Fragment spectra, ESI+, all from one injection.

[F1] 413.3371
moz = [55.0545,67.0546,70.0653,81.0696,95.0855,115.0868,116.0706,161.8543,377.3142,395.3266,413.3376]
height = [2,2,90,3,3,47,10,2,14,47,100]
ann = ["C4H7+","C5H7+","C4H8N+","C6H9+","C7H11+","C5H11N2O+","C5H10NO2+","","C23H41N2O2+ loss of 2 H2O","C23H43N2O3+ loss of H2O","C23H45N2O4+ (precursor)"]
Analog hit: FA 16:1 amide of ornithine | [M+H]+ | delta +44.0262 | +C2H4O. So [M+H]+ of C23H44N2O4. The formula is firmer than the structure. RT = 1051 s

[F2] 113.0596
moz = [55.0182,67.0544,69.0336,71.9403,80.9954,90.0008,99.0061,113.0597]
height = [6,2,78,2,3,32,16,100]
ann = ["C3H3O+ loss of C3H6O","","C4H5O+ loss of C2H4O","","","","","C6H9O2+ (precursor)"]
Ion formula C6H9O2+; adduct and structure open. RT = 1054 s.
Candidates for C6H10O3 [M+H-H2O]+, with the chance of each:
0.46 (Hydroxyethyl)methacrylate, C=C(C)C(=O)OCCO
0.54 none of these

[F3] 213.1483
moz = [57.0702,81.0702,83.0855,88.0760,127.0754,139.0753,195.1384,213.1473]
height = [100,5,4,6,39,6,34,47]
ann = ["C4H9+","C6H9+","C6H11+","","C7H11O2+ loss of C5H10O","C8H11O2+ loss of C4H10O","C12H19O2+ loss of H2O","C12H21O3+ (precursor)"]
Ion formula C12H21O3+; adduct and structure open. RT = 1061 s

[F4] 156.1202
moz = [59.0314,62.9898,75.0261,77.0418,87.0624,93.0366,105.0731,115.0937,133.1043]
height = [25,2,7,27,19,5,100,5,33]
Not annotated. RT = 1063 s

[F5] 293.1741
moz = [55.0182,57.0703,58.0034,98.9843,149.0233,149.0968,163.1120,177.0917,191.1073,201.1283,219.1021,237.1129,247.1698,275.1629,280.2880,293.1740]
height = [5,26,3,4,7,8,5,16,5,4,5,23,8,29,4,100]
ann = ["C3H3O+","C4H9+","","","C8H5O3+","C10H13O+","C11H15O+","C11H13O2+","C12H15O2+","C14H17O+ loss of C3H8O3","C13H15O3+ loss of C4H10O","C13H17O4+ loss of C4H8","C16H23O2+ loss of CH2O2","C17H23O3+ loss of H2O","","C17H25O4+ (precursor)"]
Best ion formula, uncertain: C17H25O4+. RT = 1064 s

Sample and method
Run type: blank
Data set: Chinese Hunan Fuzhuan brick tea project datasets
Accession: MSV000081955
